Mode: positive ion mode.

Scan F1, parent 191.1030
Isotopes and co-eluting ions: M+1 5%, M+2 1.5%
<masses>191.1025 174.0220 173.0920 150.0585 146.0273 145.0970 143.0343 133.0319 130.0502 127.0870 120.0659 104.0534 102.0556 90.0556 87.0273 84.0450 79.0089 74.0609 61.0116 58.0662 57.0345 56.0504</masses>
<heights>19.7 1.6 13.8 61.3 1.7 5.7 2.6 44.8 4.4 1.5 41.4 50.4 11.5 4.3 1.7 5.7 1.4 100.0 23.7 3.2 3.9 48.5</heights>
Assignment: Likely formula C7H14N2O4 ([M+H]+, ion C7H15N2O4+). tR 8.3 min.
Peak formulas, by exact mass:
- m/z 56.0504 C3H6N+
- m/z 74.0609 C3H8NO+
- m/z 84.0450 C4H6NO+
- m/z 90.0556 C3H8NO2+
- m/z 102.0556 C4H8NO2+ loss of C3H7NO2
- m/z 120.0659 C4H10NO3+ loss of C3H5NO
- m/z 130.0502 C5H8NO3+ loss of C2H7NO
- m/z 145.0970 C6H13N2O2+ loss of CH2O2
- m/z 173.0920 C7H13N2O3+ loss of H2O
- m/z 191.1025 C7H15N2O4+ (precursor)
Candidates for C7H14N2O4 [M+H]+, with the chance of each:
- alanyl-threonine, CC(N)C(=O)NC(C(=O)O)C(C)O, p=18%
- H-thr-ala-oh, CC(NC(=O)C(N)C(C)O)C(=O)O, p=8%
- none of these, p=74%

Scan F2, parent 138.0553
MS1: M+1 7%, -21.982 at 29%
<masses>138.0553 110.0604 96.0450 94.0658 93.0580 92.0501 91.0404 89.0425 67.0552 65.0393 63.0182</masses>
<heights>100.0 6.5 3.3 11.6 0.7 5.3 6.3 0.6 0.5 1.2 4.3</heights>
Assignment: Ion formula C7H8NO2+; adduct and structure open. Likely class: Pyridines and derivatives. tR 8.3 min.
Peak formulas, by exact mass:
- m/z 65.0393 C5H5+ loss of C2H3NO2
- m/z 67.0552 C5H7+ loss of C2HNO2
- m/z 92.0501 C6H6N+ loss of CH2O2
- m/z 94.0658 C6H8N+ loss of CO2
- m/z 96.0450 C5H6NO+ loss of C2H2O
- m/z 110.0604 C6H8NO+ loss of CO
- m/z 138.0553 C7H8NO2+ (precursor)

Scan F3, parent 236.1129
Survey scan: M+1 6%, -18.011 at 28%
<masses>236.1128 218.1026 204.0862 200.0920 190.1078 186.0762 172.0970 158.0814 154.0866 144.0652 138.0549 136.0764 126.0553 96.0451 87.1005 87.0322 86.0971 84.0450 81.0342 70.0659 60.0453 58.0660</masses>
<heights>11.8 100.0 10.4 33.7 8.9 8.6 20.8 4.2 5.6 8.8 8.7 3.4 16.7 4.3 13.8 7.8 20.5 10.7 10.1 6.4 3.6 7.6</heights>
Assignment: Likely formula C9H17NO6 ([M+H]+, ion C9H18NO6+). Likely class: Organooxygen compounds. tR 8.4 min.
Peak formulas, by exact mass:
- m/z 58.0660 C3H8N+
- m/z 70.0659 C4H8N+
- m/z 81.0342 C5H5O+
- m/z 84.0450 C4H6NO+
- m/z 86.0971 C5H12N+
- m/z 96.0451 C5H6NO+
- m/z 126.0553 C6H8NO2+
- m/z 138.0549 C7H8NO2+ loss of C2H10O4
- m/z 144.0652 C6H10NO3+ loss of C3H8O3
- m/z 154.0866 C8H12NO2+ loss of CH6O4
- m/z 158.0814 C7H12NO3+ loss of C2H6O3
- m/z 172.0970 C8H14NO3+ loss of CH2O2 + H2O
- m/z 186.0762 C8H12NO4+ loss of CH6O2
- m/z 190.1078 C8H16NO4+ loss of CH2O2
- m/z 200.0920 C9H14NO4+ loss of 2 H2O
- m/z 204.0862 C8H14NO5+ loss of CH4O
- m/z 218.1026 C9H16NO5+ loss of H2O
- m/z 236.1128 C9H18NO6+ (precursor)

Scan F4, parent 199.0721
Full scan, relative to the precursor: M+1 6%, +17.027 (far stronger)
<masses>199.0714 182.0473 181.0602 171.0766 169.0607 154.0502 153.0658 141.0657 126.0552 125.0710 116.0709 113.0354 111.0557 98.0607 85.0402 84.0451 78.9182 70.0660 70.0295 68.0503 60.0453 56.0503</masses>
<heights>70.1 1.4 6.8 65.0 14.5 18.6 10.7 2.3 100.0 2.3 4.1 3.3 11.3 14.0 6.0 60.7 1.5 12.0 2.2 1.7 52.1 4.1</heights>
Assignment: Ion formula C8H11N2O4+; adduct and structure open. Likely class: Carboxylic acids and derivatives. tR 8.5 min.
Peak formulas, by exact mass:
- m/z 56.0503 C3H6N+
- m/z 60.0453 C2H6NO+
- m/z 70.0660 C4H8N+
- m/z 84.0451 C4H6NO+
- m/z 85.0402 C3H5N2O+
- m/z 98.0607 C5H8NO+
- m/z 111.0557 C5H7N2O+ loss of C3H4O3
- m/z 116.0709 C5H10NO2+ loss of C3HNO2
- m/z 126.0552 C6H8NO2+ loss of C2H3NO2
- m/z 153.0658 C7H9N2O2+ loss of CH2O2
- m/z 154.0502 C7H8NO3+ loss of CH3NO
- m/z 169.0607 C7H9N2O3+ loss of CH2O
- m/z 171.0766 C7H11N2O3+ loss of CO
- m/z 181.0602 C8H9N2O3+ loss of H2O
- m/z 199.0714 C8H11N2O4+ (precursor)
Candidates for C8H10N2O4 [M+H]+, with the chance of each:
- O=C1CC2C(=O)NC(CO)C(=O)N2C1 (in silico), p=8%
- O=C1NC(CO)C(=O)N2C(=O)CCC12 (in silico), p=4%
- none of these, p=88%

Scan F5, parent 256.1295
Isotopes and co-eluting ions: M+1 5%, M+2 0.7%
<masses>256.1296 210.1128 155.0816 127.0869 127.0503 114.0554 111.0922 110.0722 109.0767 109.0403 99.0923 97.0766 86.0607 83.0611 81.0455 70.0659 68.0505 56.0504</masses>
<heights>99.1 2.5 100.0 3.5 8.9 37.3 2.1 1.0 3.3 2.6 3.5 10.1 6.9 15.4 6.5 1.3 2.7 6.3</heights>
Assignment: Ion formula C11H18N3O4+; adduct and structure open. Likely class: Carboxylic acids and derivatives. tR 8.7 min.
Peak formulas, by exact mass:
- m/z 56.0504 C3H6N+
- m/z 81.0455 C4H5N2+
- m/z 83.0611 C4H7N2+
- m/z 86.0607 C4H8NO+
- m/z 97.0766 C5H9N2+
- m/z 114.0554 C5H8NO2+
- m/z 127.0503 C5H7N2O2+
- m/z 155.0816 C7H11N2O2+
- m/z 256.1296 C11H18N3O4+ (precursor)

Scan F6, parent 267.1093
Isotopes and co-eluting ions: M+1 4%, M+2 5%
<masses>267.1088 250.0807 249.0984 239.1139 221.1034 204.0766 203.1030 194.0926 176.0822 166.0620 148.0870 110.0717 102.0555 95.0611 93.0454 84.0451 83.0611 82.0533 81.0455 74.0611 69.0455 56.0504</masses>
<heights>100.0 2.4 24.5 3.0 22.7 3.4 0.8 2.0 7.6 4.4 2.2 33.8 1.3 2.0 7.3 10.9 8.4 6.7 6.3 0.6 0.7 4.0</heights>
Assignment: Likely formula C11H14N4O4 ([M+H]+, ion C11H15N4O4+). Likely class: Carboxylic acids and derivatives. tR 8.7 min.
Peak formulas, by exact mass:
- m/z 56.0504 C3H6N+
- m/z 81.0455 C4H5N2+
- m/z 83.0611 C4H7N2+
- m/z 84.0451 C4H6NO+
- m/z 93.0454 C5H5N2+
- m/z 95.0611 C5H7N2+
- m/z 110.0717 C5H8N3+
- m/z 148.0870 C8H10N3+
- m/z 166.0620 C7H8N3O2+
- m/z 176.0822 C9H10N3O+ loss of C2H5NO3
- m/z 194.0926 C9H12N3O2+ loss of C2H3NO2
- m/z 204.0766 C10H10N3O2+ loss of CH5NO2
- m/z 221.1034 C10H13N4O2+ loss of CH2O2
- m/z 239.1139 C10H15N4O3+ loss of CO
- m/z 249.0984 C11H13N4O3+ loss of H2O
- m/z 267.1088 C11H15N4O4+ (precursor)
Candidates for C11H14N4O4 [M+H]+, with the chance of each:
- O=C1CCC(C(=O)NC(Cc2cnc[nH]2)C(=O)O)N1, p=60%
- none of these, p=40%

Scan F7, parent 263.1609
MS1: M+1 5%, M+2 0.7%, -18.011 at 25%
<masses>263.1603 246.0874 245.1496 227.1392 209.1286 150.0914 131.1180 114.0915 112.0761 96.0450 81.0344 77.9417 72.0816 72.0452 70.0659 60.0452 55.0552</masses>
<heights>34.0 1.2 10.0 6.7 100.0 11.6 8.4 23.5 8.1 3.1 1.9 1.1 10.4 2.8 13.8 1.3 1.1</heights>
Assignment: Likely formula C11H22N2O5 ([M+H]+, ion C11H23N2O5+). tR 8.7 min.
Peak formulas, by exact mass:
- m/z 70.0659 C4H8N+
- m/z 72.0816 C4H10N+
- m/z 112.0761 C6H10NO+
- m/z 114.0915 C6H12NO+
- m/z 131.1180 C6H15N2O+
- m/z 150.0914 C9H12NO+
- m/z 209.1286 C11H17N2O2+ loss of 3 H2O
- m/z 227.1392 C11H19N2O3+ loss of 2 H2O
- m/z 245.1496 C11H21N2O4+ loss of H2O
- m/z 263.1603 C11H23N2O5+ (precursor)
Candidates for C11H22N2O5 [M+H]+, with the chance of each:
- CC(=O)NCCCCNCC(=O)C(O)C(O)CO (in silico), p=14%
- none of these, p=86%

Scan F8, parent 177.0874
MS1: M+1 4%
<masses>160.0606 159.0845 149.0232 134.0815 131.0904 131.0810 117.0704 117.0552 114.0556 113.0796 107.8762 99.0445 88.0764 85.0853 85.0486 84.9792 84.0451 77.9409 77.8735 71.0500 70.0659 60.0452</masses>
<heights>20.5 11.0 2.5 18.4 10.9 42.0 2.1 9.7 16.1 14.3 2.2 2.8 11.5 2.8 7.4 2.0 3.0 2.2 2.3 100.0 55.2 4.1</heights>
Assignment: Tentative composition C6H13N2O4+. tR 8.8 min.
Peak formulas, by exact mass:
- m/z 60.0452 C2H6NO+
- m/z 70.0659 C4H8N+
- m/z 71.0500 C4H7O+
- m/z 88.0764 C4H10NO+ loss of C2H3NO3
- m/z 114.0556 C5H8NO2+ loss of CH5NO2
- m/z 117.0552 C5H9O3+ loss of CH4N2O
- m/z 131.0810 C5H11N2O2+ loss of CH2O2
- m/z 134.0815 C5H12NO3+ loss of HNCO
- m/z 160.0606 C6H10NO4+ loss of NH3

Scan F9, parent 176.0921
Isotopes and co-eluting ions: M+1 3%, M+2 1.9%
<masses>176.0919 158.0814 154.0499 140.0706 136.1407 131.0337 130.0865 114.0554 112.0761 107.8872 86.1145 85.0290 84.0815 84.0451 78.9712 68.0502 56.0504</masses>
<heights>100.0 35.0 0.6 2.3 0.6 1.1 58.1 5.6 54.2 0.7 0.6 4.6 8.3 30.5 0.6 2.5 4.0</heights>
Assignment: [M+H]+ of C7H13NO4; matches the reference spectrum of CCNC(CCC(=O)O)C(=O)O. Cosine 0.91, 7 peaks. tR 8.9 min.
Peak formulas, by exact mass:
- m/z 84.0451 C4H6NO+ loss of C3H8O3
- m/z 84.0815 C5H10N+ loss of C2H4O4
- m/z 85.0290 C4H5O2+ loss of C3H9NO2
- m/z 112.0761 C6H10NO+ loss of CH2O2 + H2O
- m/z 130.0865 C6H12NO2+ loss of CH2O2
- m/z 131.0337 C5H7O4+ loss of C2H7N
- m/z 158.0814 C7H12NO3+ loss of H2O
- m/z 176.0919 C7H14NO4+ (precursor)

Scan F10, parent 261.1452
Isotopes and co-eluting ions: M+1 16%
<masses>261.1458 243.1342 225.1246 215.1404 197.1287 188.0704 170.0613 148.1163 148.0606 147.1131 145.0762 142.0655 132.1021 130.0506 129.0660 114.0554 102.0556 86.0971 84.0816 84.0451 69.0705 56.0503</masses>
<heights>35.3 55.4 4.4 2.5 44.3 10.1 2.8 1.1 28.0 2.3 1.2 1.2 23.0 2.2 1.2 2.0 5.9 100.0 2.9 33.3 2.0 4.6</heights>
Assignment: Likely formula C11H20N2O5 ([M+H]+, ion C11H21N2O5+). Likely class: Carboxylic acids and derivatives. tR 9.1 min.
Peak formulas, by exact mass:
- m/z 56.0503 C3H6N+
- m/z 84.0451 C4H6NO+
- m/z 86.0971 C5H12N+
- m/z 102.0556 C4H8NO2+
- m/z 132.1021 C6H14NO2+
- m/z 148.0606 C5H10NO4+
- m/z 197.1287 C10H17N2O2+ loss of CH2O2 + H2O
- m/z 225.1246 C11H17N2O3+ loss of 2 H2O
- m/z 243.1342 C11H19N2O4+ loss of H2O
- m/z 261.1458 C11H21N2O5+ (precursor)
Candidates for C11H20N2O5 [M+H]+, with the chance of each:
- Glu-Leu, CC(C)CC(NC(=O)C(N)CCC(=O)O)C(=O)O, p=19%
- glutamylisoleucine, CCC(C)C(NC(=O)C(N)CCC(=O)O)C(=O)O, p=10%
- none of these, p=71%

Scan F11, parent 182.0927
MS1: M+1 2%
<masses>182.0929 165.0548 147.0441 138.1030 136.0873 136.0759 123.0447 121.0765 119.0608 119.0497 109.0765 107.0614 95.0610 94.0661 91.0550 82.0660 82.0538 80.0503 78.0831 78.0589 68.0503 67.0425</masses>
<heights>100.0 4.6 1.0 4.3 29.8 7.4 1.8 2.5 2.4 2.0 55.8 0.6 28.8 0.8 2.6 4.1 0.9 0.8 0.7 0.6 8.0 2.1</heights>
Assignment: Level 3: related to the [M+H]+ ion of histidine, NC(Cc1cnc[nH]1)C(=O)O, with +C2H2 (+26.0157 Da). Formula C8H11N3O2, [M+H]+. The link is tentative. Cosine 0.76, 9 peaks. tR 9.2 min.
Peak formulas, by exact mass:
- m/z 68.0503 C4H6N+
- m/z 80.0503 C5H6N+
- m/z 82.0660 C5H8N+
- m/z 94.0661 C6H8N+ loss of C2H4N2O2
- m/z 95.0610 C5H7N2+ loss of C3H5NO2
- m/z 107.0614 C6H7N2+ loss of C2H5NO2
- m/z 109.0765 C6H9N2+ loss of C2H3NO2
- m/z 119.0608 C7H7N2+ loss of CH5NO2
- m/z 121.0765 C7H9N2+ loss of CH3NO2
- m/z 136.0873 C7H10N3+ loss of CH2O2
- m/z 182.0929 C8H12N3O2+ (precursor)

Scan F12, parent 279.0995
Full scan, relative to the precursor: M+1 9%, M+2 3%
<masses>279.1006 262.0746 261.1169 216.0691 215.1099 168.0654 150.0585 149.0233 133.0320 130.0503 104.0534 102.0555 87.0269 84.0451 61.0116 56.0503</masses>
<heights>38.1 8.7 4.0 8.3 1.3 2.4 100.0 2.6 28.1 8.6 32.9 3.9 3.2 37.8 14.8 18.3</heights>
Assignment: Putatively gamma-Glutamylmethionine (C10H18N2O5S, [M+H]+): C(O)(CCC(N)C(=O)O)=NC(CCSC)C(=O)O. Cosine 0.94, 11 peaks. tR 9.3 min.
Peak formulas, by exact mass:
- m/z 56.0503 C3H6N+
- m/z 61.0116 C2H5S+
- m/z 84.0451 C4H6NO+
- m/z 87.0269 C4H7S+
- m/z 102.0555 C4H8NO2+ from *CCC(N)C(=O)O
- m/z 104.0534 C4H10NS+
- m/z 130.0503 C5H8NO3+
- m/z 133.0320 C5H9O2S+ from *C(CCSC)C(=O)O
- m/z 150.0585 C5H12NO2S+
- m/z 168.0654 C8H10NO3+
- m/z 216.0691 C9H14NO3S+ loss of CH5NO2
- m/z 262.0746 C10H16NO5S+ loss of NH3
- m/z 279.1006 C10H19N2O5S+ (precursor)

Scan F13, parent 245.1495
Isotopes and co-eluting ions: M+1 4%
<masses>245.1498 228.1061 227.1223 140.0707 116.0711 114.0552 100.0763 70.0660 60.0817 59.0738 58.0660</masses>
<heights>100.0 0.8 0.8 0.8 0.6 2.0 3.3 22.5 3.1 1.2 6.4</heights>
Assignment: Ion formula C11H21N2O4+; adduct and structure open. Likely class: Carboxylic acids and derivatives. tR 9.3 min.
Peak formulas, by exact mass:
- m/z 58.0660 C3H8N+
- m/z 60.0817 C3H10N+
- m/z 70.0660 C4H8N+
- m/z 100.0763 C5H10NO+
- m/z 114.0552 C5H8NO2+
- m/z 245.1498 C11H21N2O4+ (precursor)

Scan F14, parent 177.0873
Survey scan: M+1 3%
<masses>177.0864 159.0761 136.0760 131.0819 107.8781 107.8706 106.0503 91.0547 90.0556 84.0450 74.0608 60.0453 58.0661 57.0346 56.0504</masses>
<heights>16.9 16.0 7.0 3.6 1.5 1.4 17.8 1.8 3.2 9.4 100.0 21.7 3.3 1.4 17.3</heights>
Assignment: Likely formula C6H12N2O4 ([M+H]+, ion C6H13N2O4+). tR 9.5 min.
Peak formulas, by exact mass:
- m/z 56.0504 C3H6N+
- m/z 60.0453 C2H6NO+
- m/z 74.0608 C3H8NO+
- m/z 84.0450 C4H6NO+ loss of C2H7NO3
- m/z 106.0503 C3H8NO3+ loss of C3H5NO
- m/z 159.0761 C6H11N2O3+ loss of H2O
- m/z 177.0864 C6H13N2O4+ (precursor)
Candidates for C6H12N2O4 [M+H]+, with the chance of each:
- H-Thr-Gly-OH, CC(O)C(N)C(=O)NCC(=O)O, p=18%
- Glycyl-dl-threonine, CC(O)C(NC(=O)CN)C(=O)O, p=12%
- H-ser-ala-oh, CC(NC(=O)C(N)CO)C(=O)O, p=4%
- CNC(CO)C(=O)NCC(=O)O (in silico), p=3%
- none of these, p=63%

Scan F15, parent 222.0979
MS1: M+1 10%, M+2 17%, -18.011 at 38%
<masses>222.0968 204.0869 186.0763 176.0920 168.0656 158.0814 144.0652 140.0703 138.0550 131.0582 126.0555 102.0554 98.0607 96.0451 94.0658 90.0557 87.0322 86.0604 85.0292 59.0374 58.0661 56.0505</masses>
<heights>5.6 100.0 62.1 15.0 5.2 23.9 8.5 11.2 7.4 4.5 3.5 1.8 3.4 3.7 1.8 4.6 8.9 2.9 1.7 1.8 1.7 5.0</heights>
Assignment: Likely formula C8H15NO6 ([M+H]+, ion C8H16NO6+). tR 9.5 min.
Peak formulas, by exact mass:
- m/z 56.0505 C3H6N+
- m/z 90.0557 C3H8NO2+
- m/z 138.0550 C7H8NO2+ loss of CH8O4
- m/z 140.0703 C7H10NO2+ loss of CH6O4
- m/z 144.0652 C6H10NO3+ loss of C2H6O3
- m/z 158.0814 C7H12NO3+ loss of CH2O2 + H2O
- m/z 168.0656 C8H10NO3+ loss of 3 H2O
- m/z 176.0920 C7H14NO4+ loss of CH2O2
- m/z 186.0763 C8H12NO4+ loss of 2 H2O
- m/z 204.0869 C8H14NO5+ loss of H2O
- m/z 222.0968 C8H16NO6+ (precursor)

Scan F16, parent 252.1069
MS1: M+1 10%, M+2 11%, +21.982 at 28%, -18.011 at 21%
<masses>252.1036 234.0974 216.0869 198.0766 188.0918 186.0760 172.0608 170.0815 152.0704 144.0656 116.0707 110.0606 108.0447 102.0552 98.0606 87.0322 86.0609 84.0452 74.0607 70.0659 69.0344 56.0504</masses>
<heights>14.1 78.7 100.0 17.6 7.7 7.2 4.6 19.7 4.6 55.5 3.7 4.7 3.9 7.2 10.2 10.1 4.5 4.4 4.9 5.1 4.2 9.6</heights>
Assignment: Likely formula C9H17NO7 ([M+H]+, ion C9H18NO7+). Likely class: Carboxylic acids and derivatives. tR 9.6 min.
Peak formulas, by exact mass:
- m/z 56.0504 C3H6N+
- m/z 69.0344 C4H5O+
- m/z 70.0659 C4H8N+
- m/z 74.0607 C3H8NO+
- m/z 84.0452 C4H6NO+
- m/z 86.0609 C4H8NO+
- m/z 98.0606 C5H8NO+
- m/z 102.0552 C4H8NO2+
- m/z 110.0606 C6H8NO+
- m/z 144.0656 C6H10NO3+
- m/z 152.0704 C8H10NO2+
- m/z 170.0815 C8H12NO3+ loss of CH6O4
- m/z 172.0608 C7H10NO4+ loss of C2H8O3
- m/z 186.0760 C8H12NO4+ loss of CH6O3
- m/z 188.0918 C8H14NO4+ loss of CH2O2 + H2O
- m/z 198.0766 C9H12NO4+ loss of 3 H2O
- m/z 216.0869 C9H14NO5+ loss of 2 H2O
- m/z 234.0974 C9H16NO6+ loss of H2O
Candidates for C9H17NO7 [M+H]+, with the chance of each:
- CC(O)C(O)C(O)C(=O)NC(C)(CO)C(=O)O, p=5%
- CC(O)C(NC(C=O)C(O)C(O)CO)C(=O)O (in silico), p=5%
- none of these, p=90%

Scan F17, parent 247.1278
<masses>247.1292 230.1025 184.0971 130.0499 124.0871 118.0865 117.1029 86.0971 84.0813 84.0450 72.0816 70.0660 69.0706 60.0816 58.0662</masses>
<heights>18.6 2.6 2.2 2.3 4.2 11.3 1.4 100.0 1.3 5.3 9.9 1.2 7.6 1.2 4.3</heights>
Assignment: Likely formula C10H18N2O5 ([M+H]+, ion C10H19N2O5+). Likely class: Carboxylic acids and derivatives. tR 9.7 min.
Peak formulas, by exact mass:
- m/z 58.0662 C3H8N+
- m/z 69.0706 C5H9+
- m/z 72.0816 C4H10N+
- m/z 84.0450 C4H6NO+
- m/z 86.0971 C5H12N+
- m/z 118.0865 C5H12NO2+
- m/z 247.1292 C10H19N2O5+ (precursor)
Candidates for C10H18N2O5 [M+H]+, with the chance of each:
- Ile-Asp, CCC(C)C(N)C(=O)NC(CC(=O)O)C(=O)O, p=46%
- Leu-Asp, CC(C)CC(N)C(=O)NC(CC(=O)O)C(=O)O, p=6%
- none of these, p=48%

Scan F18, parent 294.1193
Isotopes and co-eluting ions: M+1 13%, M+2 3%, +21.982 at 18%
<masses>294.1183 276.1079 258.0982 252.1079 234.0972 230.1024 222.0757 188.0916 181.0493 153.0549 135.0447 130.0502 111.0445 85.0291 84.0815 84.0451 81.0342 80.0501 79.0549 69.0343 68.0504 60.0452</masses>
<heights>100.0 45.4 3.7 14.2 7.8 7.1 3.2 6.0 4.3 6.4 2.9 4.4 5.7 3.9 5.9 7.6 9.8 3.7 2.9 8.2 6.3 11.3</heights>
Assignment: Likely formula C11H19NO8 ([M+H]+, ion C11H20NO8+). tR 9.8 min.
Peak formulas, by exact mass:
- m/z 60.0452 C2H6NO+
- m/z 68.0504 C4H6N+
- m/z 69.0343 C4H5O+
- m/z 79.0549 C6H7+
- m/z 80.0501 C5H6N+
- m/z 81.0342 C5H5O+
- m/z 84.0451 C4H6NO+
- m/z 84.0815 C5H10N+
- m/z 85.0291 C4H5O2+
- m/z 111.0445 C6H7O2+
- m/z 130.0502 C5H8NO3+
- m/z 135.0447 C8H7O2+
- m/z 153.0549 C8H9O3+
- m/z 181.0493 C9H9O4+
- m/z 188.0916 C8H14NO4+
- m/z 222.0757 C11H12NO4+ loss of H8O4
- m/z 230.1024 C10H16NO5+ loss of CH2O2 + H2O
- m/z 234.0972 C9H16NO6+ loss of C2H4O2
- m/z 252.1079 C9H18NO7+ loss of C2H2O
- m/z 258.0982 C11H16NO6+ loss of 2 H2O
- m/z 276.1079 C11H18NO7+ loss of H2O
- m/z 294.1183 C11H20NO8+ (precursor)

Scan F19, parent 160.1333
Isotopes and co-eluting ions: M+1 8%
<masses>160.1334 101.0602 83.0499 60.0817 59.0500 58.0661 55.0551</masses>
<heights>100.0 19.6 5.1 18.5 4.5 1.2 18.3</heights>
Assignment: Ion formula C8H18NO2+; adduct and structure open. tR 9.9 min.
Peak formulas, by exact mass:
- m/z 55.0551 C4H7+
- m/z 58.0661 C3H8N+
- m/z 59.0500 C3H7O+
- m/z 60.0817 C3H10N+
- m/z 83.0499 C5H7O+ loss of C3H11NO
- m/z 101.0602 C5H9O2+ loss of C3H9N
- m/z 160.1334 C8H18NO2+ (precursor)

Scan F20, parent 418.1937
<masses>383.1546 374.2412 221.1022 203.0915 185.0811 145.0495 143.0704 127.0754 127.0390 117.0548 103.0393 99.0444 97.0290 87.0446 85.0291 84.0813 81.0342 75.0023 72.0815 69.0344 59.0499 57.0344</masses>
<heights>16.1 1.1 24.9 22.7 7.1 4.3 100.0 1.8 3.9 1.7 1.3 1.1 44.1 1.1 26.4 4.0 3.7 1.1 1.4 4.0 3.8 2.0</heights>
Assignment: Likely formula C15H28O12 ([M+NH4]+, ion C15H32NO12+). tR 9.9 min.
Peak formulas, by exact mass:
- m/z 69.0344 C4H5O+
- m/z 85.0291 C4H5O2+
- m/z 97.0290 C5H5O2+
- m/z 143.0704 C7H11O3+
- m/z 145.0495 C6H9O4+
- m/z 185.0811 C9H13O4+
- m/z 203.0915 C9H15O5+
- m/z 221.1022 C9H17O6+
- m/z 383.1546 C15H27O11+ loss of H2O + NH3
Candidates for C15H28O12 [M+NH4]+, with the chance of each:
- CC(O)COC1C(O)C(CO)OC(OC2C(CO)OC(O)C(O)C2O)C1O, p=5%
- CC(O)COCC1OC(OC2(CO)OC(CO)C(O)C2O)C(O)C(O)C1O, p=5%
- CC(O)COC1C(OC2C(CO)OC(O)C(O)C2O)OC(CO)C(O)C1O, p=4%
- none of these, p=86%

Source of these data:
Sample origin: Homo sapiens
Mass spectrometer: Thermo Q Exactive HF hybrid Orbitrap
Study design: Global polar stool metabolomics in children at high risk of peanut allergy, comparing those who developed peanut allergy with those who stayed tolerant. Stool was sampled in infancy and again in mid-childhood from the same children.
Clinical group: peanut allergic
Time: infancy
Material: feces
Sample metadata: allergic infant: Allergic infant; chromatography: HILIC; SeQuant ZIC-pHILIC (150 x 2.1 mm,5um)
Title: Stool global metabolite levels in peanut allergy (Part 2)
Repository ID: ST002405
